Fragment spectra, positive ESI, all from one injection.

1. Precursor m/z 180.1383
DOMINANT [> 50 %]: [162.1278 [C11H16N+ loss of H2O]]
MINOR [5–20 %]: [121.0892; 122.0976; 138.1272 [C9H16N+ loss of C2H2O]; 146.0963 [C10H12N+ loss of CH6O]; 163.1315; 180.1384 [C11H18NO+ (precursor)]]
TRACE [≤ 5 %]: [121.1015 [C9H13+ loss of C2H5NO]; 124.1116 [C8H14N+ loss of C3H4O]]
Call: Composition C11H18NO+; not identified further. Estimated probability 1.00. RT = 348 s

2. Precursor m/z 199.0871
DOMINANT [> 50 %]: [181.0765 [C12H9N2+ loss of H2O]]
MAJOR [20–50 %]: [154.0656 [C11H8N+ loss of CH3NO]; 199.0872 [C12H11N2O+ (precursor)]]
MINOR [5–20 %]: [127.0543 [C10H7+ loss of C2H4N2O]; 128.0498 [C9H6N+ loss of C3H5NO]; 155.0607 [C10H7N2+ loss of C2H4O]; 179.0609; 182.0798]
TRACE [≤ 5 %]: [153.0576]
Call: Ion C12H11N2O+, likely [M+H]+ of C12H10N2O; structure open. Estimated probability 0.99. RT = 460 s.
Candidates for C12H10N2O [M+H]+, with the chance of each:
  OCc1nccc2c1[nH]c1ccccc12: 19%
  9H-pyrido[3,4-b]indol-3-ylmethanol, OCc1cc2c(cn1)[nH]c1ccccc12: 12%
  something else: 69%

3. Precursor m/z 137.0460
DOMINANT [> 50 %]: [137.0458 [C5H5N4O+ (precursor)]]
MINOR [5–20 %]: [94.0398 [C4H4N3+ loss of HNCO]; 119.0356 [C5H3N4+ loss of H2O]]
TRACE [≤ 5 %]: [110.0356 [C4H4N3O+ loss of HCN]]
Call: Ion C5H5N4O+, likely [M+H]+ of C5H4N4O; structure open. Estimated probability 0.98. RT = 172 s.
Candidates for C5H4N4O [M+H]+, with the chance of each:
  Allopurinol, Oc1ncnc2n[nH]cc12: 32%
  3-hydroxyimidazo[4,5-d]pyridazine, On1cnc2cnncc21: 10%
  Hypoxanthine, Oc1ncnc2nc[nH]c12: 9%
  something else: 49%

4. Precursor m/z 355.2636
DOMINANT [> 50 %]: [355.2640 [C24H35O2+ (precursor)]]
MINOR [5–20 %]: [91.0545 [C7H7+]; 93.0701 [C7H9+]; 105.0700 [C8H9+]; 107.0857 [C8H11+]; 119.0856 [C9H11+]; 145.1015 [C11H13+]; 159.1170 [C12H15+ loss of C12H20O2]; 213.1640 [C16H21+ loss of C8H14O2]; 245.1540 [C16H21O2+ loss of C8H14]]
Call: Composition C24H35O2+; not identified further. May be an in-source fragment. Estimated probability 1.00. RT = 780 s

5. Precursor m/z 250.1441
DOMINANT [> 50 %]: [146.0966 [C10H12N+ loss of C4H8O3]; 192.1022 [C11H14NO2+ loss of C3H6O]]
MINOR [5–20 %]: [79.0542 [C6H7+ loss of C8H13NO3]; 91.0545 [C7H7+ loss of C7H13NO3]; 103.0545 [C8H7+ loss of C6H13NO3]; 105.0702 [C8H9+ loss of C6H11NO3]; 120.0810 [C8H10N+ loss of C6H10O3]; 128.0622; 147.1000; 193.1057]
Call: Composition C14H20NO3+; not identified further. Estimated probability 1.00. RT = 402 s

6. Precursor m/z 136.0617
DOMINANT [> 50 %]: [136.0616 [C5H6N5+ (precursor)]]
MINOR [5–20 %]: [65.0131 [C3HN2+ loss of C2H5N3]; 92.0242 [C4H2N3+ loss of CH4N2]; 119.0353 [C5H3N4+ loss of NH3]]
TRACE [≤ 5 %]: [94.0402 [C4H4N3+ loss of CH2N2]; 110.0347]
Call: Composition C5H6N5+; not identified further. Estimated probability 1.00. RT = 159 s

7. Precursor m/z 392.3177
DOMINANT [> 50 %]: [356.2965 [C24H38NO+ loss of 2 H2O]]
MAJOR [20–50 %]: [339.2701 [C24H35O+ loss of 2 H2O + NH3]; 357.2999]
MINOR [5–20 %]: [95.0857 [C7H11+]; 105.0700 [C8H9+]; 107.0855 [C8H11+]; 121.1015 [C9H13+]; 215.1803 [C16H23+ loss of C8H19NO3]; 321.2588 [C24H33+ loss of H9NO3]; 355.2648]
Call: Ion C24H42NO3+, likely [M+H]+ of C24H41NO3; structure open. Estimated probability 0.94. RT = 830 s.
Candidates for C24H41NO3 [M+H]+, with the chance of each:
  CC(CCC(N)=O)C1CCC2C3CCC4CC(O)CCC4(C)C3CC(O)C12C: 23%
  CC(CCC(N)=O)C1CCC2C3C(O)CC4CC(O)CCC4(C)C3CCC12C: 11%
  CC(CCC(N)=O)C1CCC2C3CC(O)C4CC(O)CCC4(C)C3CCC12C (in silico): 4%
  something else: 62%

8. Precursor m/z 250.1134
DOMINANT [> 50 %]: [182.0503 [C6H8N5S+ loss of C5H8]]
MAJOR [20–50 %]: [250.1132 [C11H16N5S+ (precursor)]]
MINOR [5–20 %]: [69.0699 [C5H9+ loss of C6H7N5S]; 107.0358 [C4H3N4+ loss of C7H13NS]; 134.0467 [C5H4N5+ loss of C6H12S]; 183.0527; 194.0508 [C7H8N5S+ loss of C4H8]]
TRACE [≤ 5 %]: [149.9996; 184.0457]
Call: Ion C11H16N5S+, likely [M+H]+ of C11H15N5S; structure open. Estimated probability 0.96. RT = 683 s.
Candidates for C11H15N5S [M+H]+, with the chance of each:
  N-(3-methylbut-2-enyl)-2-methylsulfanyl-7H-purin-6-amine, CSc1nc(NCC=C(C)C)c2[nH]cnc2n1: 34%
  something else: 66%

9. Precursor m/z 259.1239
DOMINANT [> 50 %]: [259.1242 [C18H15N2+ (precursor)]]
MAJOR [20–50 %]: [154.0655 [C11H8N+ loss of C7H7N]]
MINOR [5–20 %]: [155.0613 [C10H7N2+ loss of C8H8]; 181.0767 [C12H9N2+ loss of C6H6]]
TRACE [≤ 5 %]: [91.0549 [C7H7+ loss of C11H8N2]; 182.0823; 198.9315]
Call: Ion C18H15N2+, likely [M+H]+ of C18H14N2; structure open. Estimated probability 0.99. RT = 616 s.
Candidates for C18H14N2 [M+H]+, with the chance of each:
  1-benzyl-9H-pyrido[3,4-b]indole, c1ccc(Cc2nccc3c2[nH]c2ccccc23)cc1: 25%
  Marinoquinoline C, c1ccc(Cc2nc3ccccc3c3cc[nH]c23)cc1: 8%
  something else: 67%

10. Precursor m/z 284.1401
DOMINANT [> 50 %]: [130.0657 [C9H8N+ indolylmethyl (quinolinium)]]
MINOR [5–20 %]: [131.0688; 170.0607 [C11H8NO+ loss of C5H10N2O]; 284.1401 [C16H18N3O2+ (precursor)]]
TRACE [≤ 5 %]: [103.0548 [C8H7+ loss of C8H11N3O2]; 132.0815 [C9H10N+ loss of C7H8N2O2]; 159.0928 [C10H11N2+ tryptophan immonium]]
Call: C16H17N3O2, seen as [M+H]+. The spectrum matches cyclo(L-Trp-L-Pro), O=C1NC(Cc2c[nH]c3ccccc23)C(=O)N2CCCC12 (MSI level 2). RT = 535 s

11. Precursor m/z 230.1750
DOMINANT [> 50 %]: [172.1334 [C9H18NO2+ loss of C3H6O]]
MAJOR [20–50 %]: [126.1277 [C8H16N+ loss of C4H8O3]]
MINOR [5–20 %]: [86.0963 [C5H12N+ loss of C7H12O3]; 132.1023 [C6H14NO2+ loss of C6H10O]; 173.1366]
TRACE [≤ 5 %]: [69.0698 [C5H9+ loss of C7H15NO3]; 127.1314]
Call: Ion C12H24NO3+, likely [M+H]+ of C12H23NO3; structure open. Estimated probability 0.95. RT = 379 s.
Candidates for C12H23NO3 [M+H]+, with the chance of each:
  4-methyl-2-[(2-methyl-4-oxopentan-2-yl)amino]pentanoic acid, CC(=O)CC(C)(C)NC(CC(C)C)C(=O)O: 8%
  CCC(C)C(NC(C)(C)CC(C)=O)C(=O)O (in silico): 5%
  something else: 87%

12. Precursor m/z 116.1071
DOMINANT [> 50 %]: [58.0650 [C3H8N+ loss of C3H6O]; 99.0806 [C6H11O+ loss of NH3]]
MAJOR [20–50 %]: [72.0807 [C4H10N+ loss of C2H4O]]
MINOR [5–20 %]: [59.0686; 70.0650 [C4H8N+ loss of C2H6O]; 116.1073 [C6H14NO+ (precursor)]]
TRACE [≤ 5 %]: [81.0696 [C6H9+ loss of H2O + NH3]]
Call: Composition C6H14NO+; not identified further. Estimated probability 1.00. RT = 85 s

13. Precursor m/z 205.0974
DOMINANT [> 50 %]: [146.0603 [C9H8NO+ loss of C2H5NO]]
MAJOR [20–50 %]: [91.0546 [C7H7+ loss of C4H6N2O2]; 120.0809 [C8H10N+ loss of C3H3NO2]]
MINOR [5–20 %]: [77.0386 [C6H5+ loss of C5H8N2O2]; 103.0545 [C8H7+ loss of C3H6N2O2]; 118.0654 [C8H8N+ loss of C3H5NO2]; 128.0495 [C9H6N+ loss of C2H7NO2]; 132.0812 [C9H10N+ loss of C2H3NO2]; 147.0638; 205.0972 [C11H13N2O2+ (precursor)]]
Call: Ion C11H13N2O2+, likely [M+H]+ of C11H12N2O2; structure open. Estimated probability 0.93. RT = 395 s.
Candidates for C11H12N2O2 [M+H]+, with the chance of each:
  5-benzyl-3-methylimidazolidine-2,4-dione, CN1C(=O)NC(Cc2ccccc2)C1=O: 24%
  2-(2,3-dihydroindol-1-yl)-N-methyl-2-oxoacetamide, CNC(=O)C(=O)N1CCc2ccccc21: 8%
  1-methyl-6-phenylpiperazine-2,3-dione, CN1C(=O)C(=O)NCC1c1ccccc1: 3%
  something else: 65%

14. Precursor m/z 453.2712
DOMINANT [> 50 %]: [227.1394 [C11H19N2O3+]]
MINOR [5–20 %]: [68.0493 [C4H6N+]; 86.0601 [C4H8NO+]; 86.0965 [C5H12N+]; 181.1333 [C10H17N2O+]; 228.1424]
TRACE [≤ 5 %]: [153.1387 [C9H17N2+]]
Call: Composition C22H37N4O6+; not identified further. Estimated probability 1.00. RT = 423 s

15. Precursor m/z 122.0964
DOMINANT [> 50 %]: [122.0965 [C8H12N+ (precursor)]]
MINOR [5–20 %]: [77.0384 [C6H5+ loss of C2H7N]; 78.9841; 79.0541 [C6H7+ loss of C2H5N]; 106.0655 [C7H8N+ loss of CH4]]
TRACE [≤ 5 %]: [80.0494 [C5H6N+ loss of C3H6]; 107.0727 [C7H9N+•]]
Call: Ion C8H12N+, likely [M+H]+ of C8H11N; structure open. Estimated probability 0.95. RT = 265 s.
Candidates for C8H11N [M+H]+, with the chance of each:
  2,4,6-Trimethylpyridine, Cc1cc(C)nc(C)c1: 35%
  2,3,6-trimethylpyridine, Cc1ccc(C)c(C)n1: 6%
  something else: 59%

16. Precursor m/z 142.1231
DOMINANT [> 50 %]: [84.0809 [C5H10N+ loss of C3H6O]; 142.1231 [C8H16NO+ (precursor)]]
MINOR [5–20 %]: [58.0653 [C3H8N+ loss of C5H8O]; 97.0766; 99.0808 [C6H11O+ loss of C2H5N]]
TRACE [≤ 5 %]: [68.0496 [C4H6N+ loss of C4H10O]; 85.0843; 113.0711; 126.0556]
Call: Composition C8H16NO+; not identified further. Estimated probability 1.00. RT = 82 s

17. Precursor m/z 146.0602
DOMINANT [> 50 %]: [128.0496 [C9H6N+ loss of H2O]; 146.0604 [C9H8NO+ (precursor)]]
MINOR [5–20 %]: [65.0385 [C5H5+ loss of C4H3NO]; 75.0233; 77.0385 [C6H5+ loss of C3H3NO]; 91.0544 [C7H7+ loss of C2HNO]; 117.0579 [C8H7N+•]; 118.0647 [C8H8N+ loss of CO]; 129.0522]
TRACE [≤ 5 %]: [105.0445]
Call: Composition C9H8NO+; not identified further. May be an in-source fragment. Estimated probability 1.00. Possibly an in-source product of scan 13. RT = 398 s

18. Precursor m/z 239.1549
DOMINANT [> 50 %]: [239.1550 [C16H19N2+ (precursor)]]
MAJOR [20–50 %]: [182.0842 [C12H10N2+•]]
MINOR [5–20 %]: [154.0658 [C11H8N+ loss of C5H11N]; 181.0765 [C12H9N2+ loss of C4H10]]
TRACE [≤ 5 %]: [155.0725 [C11H9N+•]; 183.0877; 195.0925 [C13H11N2+ loss of C3H8]]
Call: Composition C16H19N2+; not identified further. Estimated probability 1.00. RT = 649 s

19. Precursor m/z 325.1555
DOMINANT [> 50 %]: [169.0761 [C11H9N2+ loss of C8H12O3]; 267.1134 [C16H15N2O2+ loss of C3H6O]; 325.1553 [C19H21N2O3+ (precursor)]]
MAJOR [20–50 %]: [97.0651 [C6H9O+]; 139.0757 [C8H11O2+ loss of C11H10N2O]]
MINOR [5–20 %]: [99.0446 [C5H7O2+]; 170.0793; 268.1166]
TRACE [≤ 5 %]: [115.0544 [C9H7+]; 195.0918]
Call: Ion formula probably C19H21N2O3+. Estimated probability 0.61. RT = 510 s

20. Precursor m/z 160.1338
DOMINANT [> 50 %]: [142.1229 [C8H16NO+ loss of H2O]]
MAJOR [20–50 %]: [84.0809 [C5H10N+ loss of C3H8O2]]
MINOR [5–20 %]: [58.0650 [C3H8N+ loss of C5H10O2]; 113.0709; 143.1264]
TRACE [≤ 5 %]: [85.0397]
Call: Composition C8H18NO2+; not identified further. Estimated probability 1.00. RT = 82 s

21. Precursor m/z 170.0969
DOMINANT [> 50 %]: [170.0969 [C12H12N+ (precursor)]]
MAJOR [20–50 %]: [92.0502 [C6H6N+ loss of C6H6]; 93.0579 [C6H7N+•]]
MINOR [5–20 %]: [66.0463]
Call: Composition C12H12N+; not identified further. Estimated probability 1.00. RT = 845 s

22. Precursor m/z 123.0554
DOMINANT [> 50 %]: [123.0554 [C6H7N2O+ (precursor)]]
MAJOR [20–50 %]: [80.0493 [C5H6N+ loss of HNCO]]
MINOR [5–20 %]: [78.0338 [C5H4N+ loss of CH3NO]]
TRACE [≤ 5 %]: [79.0408; 81.0528; 96.0445 [C5H6NO+ loss of HCN]; 106.0287 [C6H4NO+ loss of NH3]]
Call: Best structure, with high confidence: Nicotinamide, NC(=O)c1cccnc1 (C6H6N2O, [M+H]+). Likely class: Pyridines and derivatives. Estimated probability 0.90. RT = 105 s.
Candidates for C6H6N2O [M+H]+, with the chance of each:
  Nicotinamide, NC(=O)c1cccnc1: 90%
  something else: 10%

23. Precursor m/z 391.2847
DOMINANT [> 50 %]: [355.2637 [C24H35O2+ loss of 2 H2O]]
MAJOR [20–50 %]: [356.2675]
MINOR [5–20 %]: [93.0695 [C7H9+]; 105.0697 [C8H9+]; 119.0855 [C9H11+]; 131.0853 [C10H11+]; 133.1015 [C10H13+]; 213.1637 [C16H21+ loss of C8H18O4]; 337.2527 [C24H33O+ loss of 3 H2O]; 373.2760 [C24H37O3+ loss of H2O]]
Call: [M+H-H2O]+ of cholic acid (C24H40O5); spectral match. OC1CCC2(C)C(C1)CC(O)C1C2CC(O)C2(C)C(C(C)CCC(=O)O)CCC12 No standard was run, so an isomer is possible. RT = 779 s

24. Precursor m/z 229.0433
DOMINANT [> 50 %]: [144.0445 [C9H6NO+ loss of C3H3NS]]
MAJOR [20–50 %]: [86.0058 [C3H4NS+ loss of C9H5NO]; 116.0497 [C8H6N+ loss of C4H3NOS]]
MINOR [5–20 %]: [89.0387 [C7H5+ loss of C5H4N2OS]; 145.0477]
TRACE [≤ 5 %]: [229.0435 [C12H9N2OS+ (precursor)]]
Call: Ion C12H9N2OS+, likely [M+H]+ of C12H8N2OS; structure open. Estimated probability 0.99. RT = 722 s.
Candidates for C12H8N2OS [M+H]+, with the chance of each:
  Indothiazinone, O=C(c1nccs1)c1c[nH]c2ccccc12: 30%
  O=C(c1cncs1)c1c[nH]c2ccccc12 (in silico): 6%
  something else: 64%

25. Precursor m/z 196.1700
DOMINANT [> 50 %]: [138.1281 [C9H16N+ loss of C3H6O]]
MAJOR [20–50 %]: [196.1699 [C12H22NO+ (precursor)]]
MINOR [5–20 %]: [70.0652 [C4H8N+ loss of C8H14O]; 98.0601 [C5H8NO+ loss of C7H14]; 121.1010 [C9H13+ loss of C3H9NO]; 139.1315; 178.1596 [C12H20N+ loss of H2O]]
Call: Composition C12H22NO+; not identified further. Estimated probability 1.00. RT = 374 s

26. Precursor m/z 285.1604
DOMINANT [> 50 %]: [122.0967 [C8H12N+ loss of C9H9NO2]; 137.1204; 138.1279 [C9H16N+ loss of C8H5NO2]]
MAJOR [20–50 %]: [285.1608 [C17H21N2O2+ (precursor)]]
MINOR [5–20 %]: [107.0734 [C7H9N+•]; 121.1014 [C9H13+ loss of C8H8N2O2]; 123.1001; 139.1318; 148.0396 [C8H6NO2+ loss of C9H15N]]
TRACE [≤ 5 %]: [94.0649]
Call: Ion formula probably C17H21N2O2+. Estimated probability 0.89. RT = 394 s

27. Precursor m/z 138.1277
DOMINANT [> 50 %]: [121.1013 [C9H13+ loss of NH3]; 138.1281 [C9H16N+ (precursor)]]
MINOR [5–20 %]: [77.0387; 79.0541 [C6H7+ loss of C3H9N]; 80.0496 [C5H6N+ loss of C4H10]; 93.0704 [C7H9+ loss of C2H7N]; 96.0810 [C6H10N+ loss of C3H6]; 105.0698; 122.0968 [C8H12N+ loss of CH4]; 122.1043]
Call: Composition C9H16N+; not identified further. Estimated probability 1.00. RT = 333 s

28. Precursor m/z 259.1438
DOMINANT [> 50 %]: [144.0809 [C10H10N+ loss of C5H9NO2]]
MINOR [5–20 %]: [117.0702 [C9H9+ loss of C6H10N2O2]; 130.0649 [C9H8N+ loss of C6H11NO2]; 145.0847; 198.9310; 201.1027 [C12H13N2O+ loss of C3H6O]]
Call: Ion C15H19N2O2+, likely [M+H]+ of C15H18N2O2; structure open. Estimated probability 0.97. RT = 473 s

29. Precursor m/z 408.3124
DOMINANT [> 50 %]: [337.2533 [C24H33O+ loss of H9NO3]; 354.2795 [C24H36NO+ loss of 3 H2O]]
MAJOR [20–50 %]: [209.1328 [C16H17+ loss of C8H25NO4]; 319.2423 [C24H31+ loss of H11NO4]; 338.2572; 355.2832]
MINOR [5–20 %]: [105.0700 [C8H9+]; 199.1483 [C15H19+]; 213.1635 [C16H21+ loss of C8H21NO4]; 227.1429]
Call: Level 3: related to the [M+H]+ ion of a known compound, CC(C)CNC(=O)CCC(C)C1CCC2C3C(O)CC4CC(O)CCC4(C)C3CC(O)C12C, with -C4H8 (-56.0626 Da). Likely C24H41NO4, observed as [M+H]+. The link is tentative. RT = 738 s

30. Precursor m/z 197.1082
DOMINANT [> 50 %]: [197.1086 [C13H13N2+ (precursor)]]
MAJOR [20–50 %]: [182.0847 [C12H10N2+•]]
MINOR [5–20 %]: [154.0662 [C11H8N+ loss of C2H5N]; 155.0727 [C11H9N+•]; 181.0769 [C12H9N2+ loss of CH4]]
Call: Ion C13H13N2+, likely [M+H]+ of C13H12N2; structure open. Estimated probability 0.95. RT = 519 s.
Candidates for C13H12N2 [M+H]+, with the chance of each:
  Ethylbeta-carboline, CCc1nccc2c1[nH]c1ccccc12: 30%
  something else: 70%

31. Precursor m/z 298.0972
DOMINANT [> 50 %]: [136.0621 [C5H6N5+ protonated adenine]]
MINOR [5–20 %]: [119.0356 [C5H3N4+ loss of C6H13NO3S]; 137.0653; 164.0930 [C7H10N5+ loss of C4H6O3S]; 170.0218]
TRACE [≤ 5 %]: [61.0106; 75.0265]
Call: Best structure, with high confidence: 5'-methylthioadenosine, CSCC1OC(n2cnc3c(N)ncnc32)C(O)C1O (C11H15N5O3S, [M+H]+). Estimated probability 0.92. RT = 378 s.
Candidates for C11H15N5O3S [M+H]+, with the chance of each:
  5'-methylthioadenosine, CSCC1OC(n2cnc3c(N)ncnc32)C(O)C1O: 92%
  something else: 8%

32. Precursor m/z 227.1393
DOMINANT [> 50 %]: [227.1395 [C11H19N2O3+ (precursor)]]
MAJOR [20–50 %]: [68.0494 [C4H6N+ loss of C7H13NO3]; 86.0599 [C4H8NO+ loss of C7H11NO2]; 86.0963 [C5H12N+ loss of C6H7NO3]]
MINOR [5–20 %]: [114.0552 [C5H8NO2+ loss of C6H11NO]; 114.0916 [C6H12NO+ loss of C5H7NO2]; 153.1388 [C9H17N2+ loss of C2H2O3]; 181.1336 [C10H17N2O+ loss of CH2O2]; 199.1445 [C10H19N2O2+ loss of CO]]
TRACE [≤ 5 %]: [136.1121 [C9H14N+ loss of C2H5NO3]]
Call: Composition C11H19N2O3+; not identified further. Estimated probability 1.00. RT = 421 s

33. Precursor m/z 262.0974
DOMINANT [> 50 %]: [262.0973 [C16H12N3O+ (precursor)]]
MAJOR [20–50 %]: [217.0752 [C15H9N2+ loss of CH3NO]; 218.0828 [C15H10N2+•]]
MINOR [5–20 %]: [190.0644 [C14H8N+ loss of C2H4N2O]; 216.0681 [C15H8N2+•]; 219.0900]
TRACE [≤ 5 %]: [189.0574; 191.0697; 244.0867 [C16H10N3+ loss of H2O]]
Call: Ion C16H12N3O+, likely [M+H]+ of C16H11N3O; structure open. Estimated probability 0.97. RT = 499 s.
Candidates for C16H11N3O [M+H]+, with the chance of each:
  10H-indolo[3,2-b]quinoline-11-carboxamide, NC(=O)c1c2ccccc2nc2c1[nH]c1ccccc12: 25%
  something else: 75%

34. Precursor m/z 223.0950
DOMINANT [> 50 %]: [112.0508 [C4H6N3O+ loss of C4H5N3O]]
MAJOR [20–50 %]: [138.0554]
MINOR [5–20 %]: [95.0245 [C4H3N2O+ loss of C4H8N4O]; 126.0554; 144.0658]
TRACE [≤ 5 %]: [94.0402; 96.0449 [C5H6NO+ loss of C3H5N5O]; 113.0535; 168.0658]
Call: Composition C8H11N6O2+; not identified further. Estimated probability 1.00. RT = 76 s

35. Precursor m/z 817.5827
DOMINANT [> 50 %]: [355.2641 [C24H35O2+]; 373.2747 [C24H37O3+]]
MAJOR [20–50 %]: [356.2674; 374.2781]
MINOR [5–20 %]: [107.0857 [C8H11+]; 145.1015 [C11H13+]; 159.1172 [C12H15+]; 185.1328 [C14H17+]; 199.1485 [C15H19+]; 213.1643 [C16H21+]]
Call: Composition C48H81O10+; not identified further. Estimated probability 1.00. RT = 780 s.
Candidates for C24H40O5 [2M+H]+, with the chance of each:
  cholic acid, CC(CCC(=O)O)C1CCC2C3C(O)CC4CC(O)CCC4(C)C3CC(O)C12C: 30%
  something else: 70%

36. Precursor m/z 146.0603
DOMINANT [> 50 %]: [118.0654 [C8H8N+ loss of CO]]
MAJOR [20–50 %]: [91.0546 [C7H7+ loss of C2HNO]]
MINOR [5–20 %]: [65.0384 [C5H5+ loss of C4H3NO]; 89.0387 [C7H5+ loss of C2H3NO]; 90.0467; 117.0578 [C8H7N+•]; 119.0689; 146.0603 [C9H8NO+ (precursor)]]
Call: Composition C9H8NO+; not identified further. Estimated probability 1.00. RT = 527 s

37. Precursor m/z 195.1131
DOMINANT [> 50 %]: [195.1132 [C10H15N2O2+ (precursor)]]
MAJOR [20–50 %]: [70.0650 [C4H8N+ loss of C6H7NO2]; 98.0602 [C5H8NO+ loss of C5H7NO]]
MINOR [5–20 %]: [138.1280]
Call: Composition C10H15N2O2+; not identified further. Estimated probability 1.00. RT = 371 s

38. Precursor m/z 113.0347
DOMINANT [> 50 %]: [113.0348 [C4H5N2O2+ (precursor)]]
MAJOR [20–50 %]: [70.0287 [C3H4NO+ loss of HNCO]; 96.0082 [C4H2NO2+ loss of NH3]]
MINOR [5–20 %]: [95.0242 [C4H3N2O+ loss of H2O]]
TRACE [≤ 5 %]: [67.0288 [C3H3N2+ loss of CH2O2]; 68.0128 [C3H2NO+ loss of CH3NO]; 69.0447 [C3H5N2+ loss of CO2]; 70.0650; 94.0401; 97.0117]
Call: Composition C4H5N2O2+; not identified further. Estimated probability 1.00. RT = 86 s

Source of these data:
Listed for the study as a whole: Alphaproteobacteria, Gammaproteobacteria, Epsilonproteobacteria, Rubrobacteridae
Acquired on: maXis
Material: bacterial cells
Method: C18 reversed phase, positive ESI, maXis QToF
Extract: acetone extract of biomass
Project: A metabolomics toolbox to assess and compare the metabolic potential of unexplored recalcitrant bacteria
Keywords: recalcitrant bacteria, marine bacteria, soil bacteria, novel bacteria species
Accession: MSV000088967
